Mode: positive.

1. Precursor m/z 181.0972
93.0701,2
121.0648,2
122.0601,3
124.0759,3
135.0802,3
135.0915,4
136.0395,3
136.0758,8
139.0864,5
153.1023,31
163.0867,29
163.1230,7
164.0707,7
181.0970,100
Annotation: The ion is C9H13N2O2+. It comes off at 2.0 min.
Assigned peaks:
- 93.0701: C7H9+ (loss of C2H4N2O2)
- 121.0648: C8H9O+ (loss of CH4N2O)
- 122.0601: C7H8NO+ (loss of C2H5NO)
- 124.0759: C7H10NO+ (loss of C2H3NO)
- 135.0915: C8H11N2+ (loss of CH2O2)
- 136.0395: C7H6NO2+ (loss of C2H7N)
- 136.0758: C8H10NO+ (loss of CH3NO)
- 139.0864: C7H11N2O+ (loss of C2H2O)
- 153.1023: C8H13N2O+ (loss of CO)
- 163.0867: C9H11N2O+ (loss of H2O)
- 164.0707: C9H10NO2+ (loss of NH3)
- 181.0970: C9H13N2O2+ precursor

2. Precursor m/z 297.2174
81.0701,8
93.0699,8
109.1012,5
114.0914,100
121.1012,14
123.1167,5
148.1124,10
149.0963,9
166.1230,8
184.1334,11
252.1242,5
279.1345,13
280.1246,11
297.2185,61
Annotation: C16H29N2O3+ fits the precursor and fragments; [M+H]+ of C16H28N2O3. Structure not assigned. It comes off at 2.0 min.
Assigned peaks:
- 81.0701: C6H9+
- 93.0699: C7H9+
- 109.1012: C8H13+
- 114.0914: C6H12NO+
- 123.1167: C9H15+
- 148.1124: C10H14N+
- 149.0963: C10H13O+
- 166.1230: C10H16NO+
- 184.1334: C10H18NO2+
- 297.2185: C16H29N2O3+ precursor

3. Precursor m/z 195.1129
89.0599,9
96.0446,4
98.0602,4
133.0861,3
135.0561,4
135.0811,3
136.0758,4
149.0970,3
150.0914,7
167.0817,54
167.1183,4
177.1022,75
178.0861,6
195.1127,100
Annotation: The ion is C10H15N2O2+. It comes off at 2.0 min.
Assigned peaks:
- 96.0446: C5H6NO+ (loss of C5H9NO)
- 98.0602: C5H8NO+ (loss of C5H7NO)
- 135.0561: C7H7N2O+ (loss of C3H8O)
- 136.0758: C8H10NO+ (loss of C2H5NO)
- 150.0914: C9H12NO+ (loss of CH3NO)
- 167.0817: C8H11N2O2+ (loss of C2H4)
- 167.1183: C9H15N2O+ (loss of CO)
- 177.1022: C10H13N2O+ (loss of H2O)
- 178.0861: C10H12NO2+ (loss of NH3)
- 195.1127: C10H15N2O2+ precursor

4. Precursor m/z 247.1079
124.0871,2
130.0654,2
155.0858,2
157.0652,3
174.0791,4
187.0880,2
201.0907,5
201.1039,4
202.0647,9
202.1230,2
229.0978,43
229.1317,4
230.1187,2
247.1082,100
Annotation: C13H15N2O3+; most likely C13H14N2O3 as [M+H]+. No structure assigned. It comes off at 2.2 min.
Assigned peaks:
- 130.0654: C9H8N+
- 157.0652: C11H9O+ (loss of C2H6N2O2)
- 229.0978: C13H13N2O2+ (loss of H2O)
- 247.1082: C13H15N2O3+ precursor

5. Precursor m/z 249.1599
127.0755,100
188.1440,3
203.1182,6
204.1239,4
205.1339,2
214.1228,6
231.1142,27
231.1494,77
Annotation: The ion is C14H21N2O2+. It comes off at 2.3 min.
Assigned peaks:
- 127.0755: C7H11O2+
- 203.1182: C12H15N2O+ (loss of C2H6O)
- 214.1228: C14H16NO+ (loss of H2O + NH3)
- 231.1494: C14H19N2O+ (loss of H2O)

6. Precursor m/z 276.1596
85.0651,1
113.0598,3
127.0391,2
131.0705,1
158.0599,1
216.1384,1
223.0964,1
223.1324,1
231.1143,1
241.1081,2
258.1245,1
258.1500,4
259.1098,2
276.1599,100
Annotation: The ion is C16H22NO3+. It comes off at 2.3 min.
Assigned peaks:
- 85.0651: C5H9O+
- 113.0598: C6H9O2+
- 127.0391: C6H7O3+
- 131.0705: C6H11O3+
- 158.0599: C10H8NO+
- 216.1384: C14H18NO+ (loss of C2H4O2)
- 223.1324: C13H19O3+ (loss of C3H3N)
- 258.1245: C16H18O3+•
- 258.1500: C16H20NO2+ (loss of H2O)
- 276.1599: C16H22NO3+ precursor

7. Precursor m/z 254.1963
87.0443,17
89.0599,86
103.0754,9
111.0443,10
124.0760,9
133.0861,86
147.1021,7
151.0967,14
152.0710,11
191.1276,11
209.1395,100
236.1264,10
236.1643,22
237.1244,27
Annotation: C11H28NO5+; most likely C11H24O5 as [M+NH4]+. No structure assigned. It comes off at 2.4 min.
Assigned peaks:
- 87.0443: C4H7O2+
- 89.0599: C4H9O2+
- 103.0754: C5H11O2+
- 111.0443: C6H7O2+
- 133.0861: C6H13O3+
- 151.0967: C6H15O4+
- 191.1276: C9H19O4+ (loss of C2H9NO)
- 209.1395: C9H21O5+ (loss of C2H7N)

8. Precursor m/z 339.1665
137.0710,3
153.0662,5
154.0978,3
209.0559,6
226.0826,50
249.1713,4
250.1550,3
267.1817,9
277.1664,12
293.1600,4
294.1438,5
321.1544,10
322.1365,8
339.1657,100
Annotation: Ion formula probably C15H23N4O5+. It comes off at 2.5 min.
Assigned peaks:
- 137.0710: C7H9N2O+
- 153.0662: C7H9N2O2+
- 154.0978: C7H12N3O+
- 209.0559: C9H9N2O4+
- 226.0826: C9H12N3O4+
- 249.1713: C13H21N4O+ (loss of C2H2O4)
- 250.1550: C13H20N3O2+ (loss of C2H3NO3)
- 267.1817: C13H23N4O2+ (loss of C2O3)
- 277.1664: C14H21N4O2+ (loss of CH2O3)
- 339.1657: C15H23N4O5+ precursor

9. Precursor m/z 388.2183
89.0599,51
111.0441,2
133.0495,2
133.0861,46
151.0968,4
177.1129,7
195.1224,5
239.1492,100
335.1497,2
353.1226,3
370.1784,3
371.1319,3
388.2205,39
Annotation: C15H34NO10+; most likely C15H30O10 as [M+NH4]+. No structure assigned. It comes off at 2.5 min.
Assigned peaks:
- 89.0599: C4H9O2+
- 133.0861: C6H13O3+
- 177.1129: C8H17O4+
- 195.1224: C8H19O5+
- 239.1492: C10H23O6+
- 388.2205: C15H34NO10+ precursor

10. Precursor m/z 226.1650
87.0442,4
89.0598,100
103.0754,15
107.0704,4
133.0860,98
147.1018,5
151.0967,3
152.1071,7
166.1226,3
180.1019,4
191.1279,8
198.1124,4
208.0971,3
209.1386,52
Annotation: C9H24NO5+; most likely C9H20O5 as [M+NH4]+. No structure assigned. Class: Organooxygen compounds. It comes off at 2.5 min.
Assigned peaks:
- 87.0442: C4H7O2+
- 89.0598: C4H9O2+
- 103.0754: C5H11O2+
- 133.0860: C6H13O3+ (loss of C3H11NO2)
- 147.1018: C7H15O3+ (loss of C2H9NO2)
- 191.1279: C9H19O4+ (loss of H2O + NH3)
- 209.1386: C9H21O5+ (loss of NH3)
Chance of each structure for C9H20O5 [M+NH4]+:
- 45% COCCOCCOCCOCCO
- 5% 3-[2-[2-(2-hydroxyethoxy)ethoxy]ethoxy]propan-1-ol, OCCCOCCOCCOCCO (in silico)
- 3% 1-[2-[2-(2-hydroxyethoxy)ethoxy]ethoxy]propan-2-ol, CC(O)COCCOCCOCCO (in silico)
- 47% not listed

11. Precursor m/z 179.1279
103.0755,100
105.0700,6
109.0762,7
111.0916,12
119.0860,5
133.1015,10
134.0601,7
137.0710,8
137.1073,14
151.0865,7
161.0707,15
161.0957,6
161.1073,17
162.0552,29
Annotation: C8H19O4+; most likely C8H18O4 as [M+H]+. No structure assigned. It comes off at 2.6 min.
Assigned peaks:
- 103.0755: C5H11O2+ (loss of C3H8O2)
Chance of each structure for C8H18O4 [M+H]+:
- 13% 2-(2-(2-ethoxyethoxy)ethoxy)ethanol, COCCOCCOCCOC
- 4% 3-[3-(2-hydroxyethoxy)propoxy]propan-1-ol, OCCCOCCCOCCO
- 83% not listed

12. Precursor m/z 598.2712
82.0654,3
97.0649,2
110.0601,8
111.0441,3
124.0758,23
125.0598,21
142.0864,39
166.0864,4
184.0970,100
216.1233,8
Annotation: Ion formula probably C25H44NO15+. It comes off at 2.7 min.
Assigned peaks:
- 110.0601: C6H8NO+
- 124.0758: C7H10NO+
- 125.0598: C7H9O2+
- 142.0864: C7H12NO2+
- 184.0970: C9H14NO3+
- 216.1233: C10H18NO4+

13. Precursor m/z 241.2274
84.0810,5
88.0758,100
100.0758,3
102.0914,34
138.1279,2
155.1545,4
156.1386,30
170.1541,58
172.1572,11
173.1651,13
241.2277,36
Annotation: The ion is C14H29N2O+. It comes off at 2.8 min.
Assigned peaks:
- 84.0810: C5H10N+
- 88.0758: C4H10NO+
- 102.0914: C5H12NO+
- 155.1545: C9H19N2+ (loss of C5H10O)
- 156.1386: C9H18NO+ (loss of C5H11N)
- 170.1541: C10H20NO+ (loss of C4H9N)
- 173.1651: C9H21N2O+ (loss of C5H8)
- 241.2277: C14H29N2O+ precursor

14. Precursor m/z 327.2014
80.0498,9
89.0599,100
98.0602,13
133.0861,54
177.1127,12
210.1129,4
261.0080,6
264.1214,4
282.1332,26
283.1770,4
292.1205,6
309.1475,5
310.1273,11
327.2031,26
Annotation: [M+H]+ of C14H30O8: heptaethylene glycol, OCCOCCOCCOCCOCCOCCOCCO. Class: Organooxygen compounds. It comes off at 2.9 min.
Assigned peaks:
- 89.0599: C4H9O2+ (piece *CCOCCO)
- 133.0861: C6H13O3+ (piece *CCOCCOCCO)
- 177.1127: C8H17O4+ (piece *CCOCCOCCOCCO)
- 327.2031: C14H31O8+ precursor
Chance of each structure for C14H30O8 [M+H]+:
- 100% heptaethylene glycol, OCCOCCOCCOCCOCCOCCOCCO
- 0% not listed

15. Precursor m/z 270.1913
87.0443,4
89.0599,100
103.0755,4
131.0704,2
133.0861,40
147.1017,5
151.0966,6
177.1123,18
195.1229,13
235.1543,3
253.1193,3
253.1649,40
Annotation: C11H28NO6+; most likely C11H24O6 as [M+NH4]+. No structure assigned. Class: Organooxygen compounds. It comes off at 2.9 min.
Assigned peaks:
- 87.0443: C4H7O2+
- 89.0599: C4H9O2+
- 133.0861: C6H13O3+
- 147.1017: C7H15O3+
- 151.0966: C6H15O4+
- 177.1123: C8H17O4+ (loss of C3H11NO2)
- 195.1229: C8H19O5+ (loss of C3H9NO)
- 253.1649: C11H25O6+ (loss of NH3)
Chance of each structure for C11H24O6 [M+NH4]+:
- 10% CC(CO)OCCOCCOCCOCCO (in silico)
- 10% CC(O)COCCOCCOCCOCCO
- 7% 2,5,8,11,14-Pentaoxahexadecan-16-ol, COCCOCCOCCOCCOCCO
- 73% not listed

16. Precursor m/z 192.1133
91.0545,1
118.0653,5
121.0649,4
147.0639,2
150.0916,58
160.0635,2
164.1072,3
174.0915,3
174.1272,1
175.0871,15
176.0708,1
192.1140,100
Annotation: C10H14N3O+; most likely C10H13N3O as [M+H]+. No structure assigned. It comes off at 3.0 min.
Assigned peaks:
- 118.0653: C8H8N+ (loss of C2H6N2O)
- 121.0649: C8H9O+ (loss of C2H5N3)
- 150.0916: C9H12NO+ (loss of CH2N2)
- 175.0871: C10H11N2O+ (loss of NH3)
- 192.1140: C10H14N3O+ precursor
Chance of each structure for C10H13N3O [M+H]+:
- 23% 5-(4-methoxyphenyl)-4,5-dihydro-1H-imidazol-2-amine, COc1ccc(C2CN=C(N)N2)cc1
- 3% 5-(3-methoxyphenyl)-4,5-dihydro-1H-imidazol-2-amine, COc1cccc(C2CN=C(N)N2)c1
- 74% not listed

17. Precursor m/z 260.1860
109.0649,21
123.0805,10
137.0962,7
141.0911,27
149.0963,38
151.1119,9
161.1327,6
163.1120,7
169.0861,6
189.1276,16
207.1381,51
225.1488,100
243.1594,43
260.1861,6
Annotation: C13H26NO4+; most likely C13H22O4 as [M+NH4]+. No structure assigned. It comes off at 3.3 min.
Assigned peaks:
- 109.0649: C7H9O+
- 123.0805: C8H11O+
- 137.0962: C9H13O+
- 141.0911: C8H13O2+
- 149.0963: C10H13O+
- 151.1119: C10H15O+
- 161.1327: C12H17+ (loss of CH9NO4)
- 163.1120: C11H15O+ (loss of C2H11NO3)
- 189.1276: C13H17O+ (loss of H9NO3)
- 207.1381: C13H19O2+ (loss of 2 H2O + NH3)
- 225.1488: C13H21O3+ (loss of H2O + NH3)
- 243.1594: C13H23O4+ (loss of NH3)
- 260.1861: C13H26NO4+ precursor

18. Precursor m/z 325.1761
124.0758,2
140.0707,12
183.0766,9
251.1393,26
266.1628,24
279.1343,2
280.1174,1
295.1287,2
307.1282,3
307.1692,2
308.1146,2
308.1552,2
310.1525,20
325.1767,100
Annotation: Ion formula probably C16H25N2O5+. It comes off at 3.3 min.
Assigned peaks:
- 124.0758: C7H10NO+
- 140.0707: C7H10NO2+
- 183.0766: C8H11N2O3+
- 251.1393: C13H19N2O3+ (loss of C3H6O2)
- 266.1628: C14H22N2O3+•
- 279.1343: C14H19N2O4+ (loss of C2H6O)
- 280.1174: C14H18NO5+ (loss of C2H7N)
- 295.1287: C14H19N2O5+ (loss of C2H6)
- 310.1525: C15H22N2O5+•
- 325.1767: C16H25N2O5+ precursor

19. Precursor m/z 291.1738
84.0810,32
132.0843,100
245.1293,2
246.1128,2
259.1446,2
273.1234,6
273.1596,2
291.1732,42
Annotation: C13H27N2O3S+; most likely C13H26N2O3S as [M+H]+. No structure assigned. Class: Carboxylic acids and derivatives. It comes off at 3.3 min.
Assigned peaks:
- 84.0810: C5H10N+
- 132.0843: C6H14NS+
- 291.1732: C13H27N2O3S+ precursor

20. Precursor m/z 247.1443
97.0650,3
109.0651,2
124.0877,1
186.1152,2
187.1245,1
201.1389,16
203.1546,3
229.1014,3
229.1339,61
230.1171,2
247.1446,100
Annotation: The ion is C14H19N2O2+. It comes off at 3.4 min.
Assigned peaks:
- 97.0650: C6H9O+
- 201.1389: C13H17N2+ (loss of CH2O2)
- 203.1546: C13H19N2+ (loss of CO2)
- 229.1339: C14H17N2O+ (loss of H2O)
- 247.1446: C14H19N2O2+ precursor

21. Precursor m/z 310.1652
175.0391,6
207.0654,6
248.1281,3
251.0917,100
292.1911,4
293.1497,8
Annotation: [M]+ of C16H24NO5: Sinapine, COc1cc(C=CC(=O)OCC[N+](C)(C)C)cc(OC)c1O. Class: Cinnamic acids and derivatives. It comes off at 3.4 min.
Assigned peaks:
- 207.0654: C11H11O4+ (piece *C(=O)C=Cc1cc(OC)c(O)c(OC)c1)
- 251.0917: C13H15O5+ (piece *CCOC(=O)C=Cc1cc(OC)c(O)c(OC)c1)
Chance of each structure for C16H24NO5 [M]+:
- 92% Sinapine, COc1cc(C=CC(=O)OCC[N+](C)(C)C)cc(OC)c1O
- 8% not listed

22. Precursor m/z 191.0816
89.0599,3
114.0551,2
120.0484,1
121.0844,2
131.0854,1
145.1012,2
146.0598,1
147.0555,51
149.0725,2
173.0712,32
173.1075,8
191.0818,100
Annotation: C10H11N2O2+; most likely C10H10N2O2 as [M+H]+. No structure assigned. It comes off at 3.5 min.
Assigned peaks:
- 147.0555: C8H7N2O+ (loss of C2H4O)
- 173.0712: C10H9N2O+ (loss of H2O)
- 191.0818: C10H11N2O2+ precursor
Chance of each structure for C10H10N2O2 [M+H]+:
- 10% 3-(2-Hydroxyethyl)quinazolin-4(3H)-one, O=c1c2ccccc2ncn1CCO
- 5% 2-[(1S)-1-hydroxyethyl]-1H-quinazolin-4-one, CC(O)c1nc(O)c2ccccc2n1
- 85% not listed

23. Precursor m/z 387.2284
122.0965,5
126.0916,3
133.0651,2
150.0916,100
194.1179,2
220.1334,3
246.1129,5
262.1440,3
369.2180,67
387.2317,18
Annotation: C22H31N2O4+; most likely C22H30N2O4 as [M+H]+. No structure assigned. It comes off at 3.5 min.
Assigned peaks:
- 122.0965: C8H12N+
- 150.0916: C9H12NO+
- 246.1129: C14H16NO3+
- 369.2180: C22H29N2O3+ (loss of H2O)
- 387.2317: C22H31N2O4+ precursor

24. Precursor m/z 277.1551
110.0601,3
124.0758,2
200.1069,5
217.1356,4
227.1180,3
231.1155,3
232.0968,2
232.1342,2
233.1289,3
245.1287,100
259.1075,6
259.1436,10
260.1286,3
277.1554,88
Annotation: The ion is C15H21N2O3+. It comes off at 3.6 min.
Assigned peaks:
- 200.1069: C13H14NO+ (loss of C2H7NO2)
- 245.1287: C14H17N2O2+ (loss of CH4O)
- 259.1436: C15H19N2O2+ (loss of H2O)
- 277.1554: C15H21N2O3+ precursor

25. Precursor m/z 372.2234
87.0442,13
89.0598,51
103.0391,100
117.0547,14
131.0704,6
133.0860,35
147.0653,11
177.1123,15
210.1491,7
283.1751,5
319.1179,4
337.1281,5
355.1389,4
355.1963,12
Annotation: C15H34NO9+; most likely C15H30O9 as [M+NH4]+. No structure assigned. Class: Carboxylic acids and derivatives. It comes off at 3.7 min.
Assigned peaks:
- 87.0442: C4H7O2+
- 89.0598: C4H9O2+
- 103.0391: C4H7O3+
- 117.0547: C5H9O3+
- 131.0704: C6H11O3+
- 133.0860: C6H13O3+
- 147.0653: C6H11O4+
- 177.1123: C8H17O4+
- 210.1491: C12H20NO2+
- 283.1751: C12H27O7+ (loss of C3H7NO2)
- 355.1963: C15H31O9+ (loss of NH3)
Chance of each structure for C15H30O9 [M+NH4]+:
- 14% O=C(O)CCOCCOCCOCCOCCOCCOCCO
- 8% COC(=O)COCCOCCOCCOCCOCCOCCO
- 5% O=COCCOCCOCCOCCOCCOCCOCCO (in silico)
- 73% not listed

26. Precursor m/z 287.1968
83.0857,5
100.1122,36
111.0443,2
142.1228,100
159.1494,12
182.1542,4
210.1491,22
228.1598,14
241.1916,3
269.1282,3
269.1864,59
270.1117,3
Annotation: C14H27N2O4+; most likely C14H26N2O4 as [M+H]+. No structure assigned. Class: Fatty Acyls. It comes off at 3.8 min.
Assigned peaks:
- 83.0857: C6H11+
- 100.1122: C6H14N+
- 142.1228: C8H16NO+
- 159.1494: C8H19N2O+
- 182.1542: C11H20NO+
- 210.1491: C12H20NO2+ (loss of C2H7NO2)
- 228.1598: C12H22NO3+ (loss of C2H5NO)
- 269.1864: C14H25N2O3+ (loss of H2O)
Chance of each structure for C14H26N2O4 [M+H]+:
- 17% CC(=O)NCCCCCCNC(=O)CCCCC(=O)O (in silico)
- 83% not listed

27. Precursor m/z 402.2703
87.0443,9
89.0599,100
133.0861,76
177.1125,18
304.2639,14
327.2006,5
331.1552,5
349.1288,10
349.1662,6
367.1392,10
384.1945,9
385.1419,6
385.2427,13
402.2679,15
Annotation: C17H40NO9+; most likely C17H36O9 as [M+NH4]+. No structure assigned. Class: Organooxygen compounds. It comes off at 3.9 min.
Assigned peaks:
- 87.0443: C4H7O2+
- 89.0599: C4H9O2+
- 133.0861: C6H13O3+
- 177.1125: C8H17O4+
- 327.2006: C14H31O8+ (loss of C3H9NO)
- 385.2427: C17H37O9+ (loss of NH3)
- 402.2679: C17H40NO9+ precursor

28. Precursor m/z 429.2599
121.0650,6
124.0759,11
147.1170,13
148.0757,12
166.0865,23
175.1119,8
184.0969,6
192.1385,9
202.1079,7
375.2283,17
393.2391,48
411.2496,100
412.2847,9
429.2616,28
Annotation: C21H37N2O7+; most likely C21H36N2O7 as [M+H]+. No structure assigned. It comes off at 4.0 min.
Assigned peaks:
- 121.0650: C8H9O+
- 124.0759: C7H10NO+
- 147.1170: C11H15+
- 148.0757: C9H10NO+
- 166.0865: C9H12NO2+
- 175.1119: C12H15O+
- 184.0969: C9H14NO3+
- 192.1385: C12H18NO+
- 202.1079: C9H16NO4+
- 375.2283: C21H31N2O4+ (loss of 3 H2O)
- 393.2391: C21H33N2O5+ (loss of 2 H2O)
- 411.2496: C21H35N2O6+ (loss of H2O)
- 429.2616: C21H37N2O7+ precursor

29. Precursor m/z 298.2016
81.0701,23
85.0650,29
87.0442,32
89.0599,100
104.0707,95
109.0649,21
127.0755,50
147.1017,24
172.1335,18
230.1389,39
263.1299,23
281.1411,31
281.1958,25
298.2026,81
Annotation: The ion is C16H28NO4+. It comes off at 4.0 min.
Assigned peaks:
- 81.0701: C6H9+
- 85.0650: C5H9O+
- 87.0442: C4H7O2+
- 104.0707: C4H10NO2+
- 109.0649: C7H9O+
- 127.0755: C7H11O2+
- 147.1017: C7H15O3+
- 172.1335: C9H18NO2+
- 230.1389: C11H20NO4+ (loss of C5H8)
- 298.2026: C16H28NO4+ precursor

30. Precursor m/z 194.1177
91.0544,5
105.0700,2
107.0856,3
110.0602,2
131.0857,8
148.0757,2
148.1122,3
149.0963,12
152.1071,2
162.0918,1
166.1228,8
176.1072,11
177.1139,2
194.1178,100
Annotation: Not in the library, but it fragments like Anatoxin A (CC(=O)C1=CCCC2CCC1N2) offset by +27.9949 = +CO. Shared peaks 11, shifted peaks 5. So [M+H]+ of C11H15NO2. The link is tentative. It comes off at 4.1 min.
Assigned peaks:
- 91.0544: C7H7+
- 105.0700: C8H9+ (loss of C3H7NO2)
- 107.0856: C8H11+ (loss of C3H5NO2)
- 110.0602: C6H8NO+ (loss of C5H8O)
- 131.0857: C10H11+ (loss of CH5NO2)
- 148.0757: C9H10NO+ (loss of C2H6O)
- 148.1122: C10H14N+ (loss of CH2O2)
- 149.0963: C10H13O+ (loss of CH3NO)
- 152.1071: C9H14NO+ (loss of C2H2O)
- 166.1228: C10H16NO+ (loss of CO)
- 176.1072: C11H14NO+ (loss of H2O)
- 194.1178: C11H16NO2+ precursor

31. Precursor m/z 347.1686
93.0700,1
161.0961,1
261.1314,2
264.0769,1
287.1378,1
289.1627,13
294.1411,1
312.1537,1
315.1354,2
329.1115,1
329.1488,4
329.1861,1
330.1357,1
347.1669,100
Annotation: C14H28NaO8+; most likely C14H28O8 as [M+Na]+. No structure assigned. This ion alone may not settle the call. It comes off at 4.1 min.
Assigned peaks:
- 93.0700: C7H9+
- 161.0961: C11H13O+
- 261.1314: C10H22NaO6+ (loss of C4H6O2)
- 289.1627: C12H26NaO6+ (loss of C2H2O2)
- 347.1669: C14H28NaO8+ precursor

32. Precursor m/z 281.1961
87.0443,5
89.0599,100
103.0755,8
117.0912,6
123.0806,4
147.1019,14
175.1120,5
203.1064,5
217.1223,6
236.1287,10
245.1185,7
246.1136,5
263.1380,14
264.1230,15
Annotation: C13H29O6+; most likely C13H28O6 as [M+H]+. No structure assigned. It comes off at 4.1 min.
Assigned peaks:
- 87.0443: C4H7O2+
- 89.0599: C4H9O2+
- 103.0755: C5H11O2+
- 117.0912: C6H13O2+
- 123.0806: C8H11O+
- 147.1019: C7H15O3+

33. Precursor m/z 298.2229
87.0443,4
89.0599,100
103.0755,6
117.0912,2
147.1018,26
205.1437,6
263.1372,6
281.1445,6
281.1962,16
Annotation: C13H32NO6+; most likely C13H28O6 as [M+NH4]+. No structure assigned. Class: Organooxygen compounds. It comes off at 4.2 min.
Assigned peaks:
- 89.0599: C4H9O2+
- 103.0755: C5H11O2+
- 147.1018: C7H15O3+
- 205.1437: C10H21O4+ (loss of C3H11NO2)
- 281.1962: C13H29O6+ (loss of NH3)
Chance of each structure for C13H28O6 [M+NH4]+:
- 9% OCCCOCCCOCCCOCCOCCO (in silico)
- 3% OCCCOCC(COCCCO)COCCCO
- 3% COCCOCCCOCCOCCOCCOC (in silico)
- 3% OCCCOCCCOCCOCCOCCCO (in silico)
- 82% not listed

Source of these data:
Source given for the study: Ocean Environmental Samples
Acquired on: Q Exactive
Method: Q Exactive
Title: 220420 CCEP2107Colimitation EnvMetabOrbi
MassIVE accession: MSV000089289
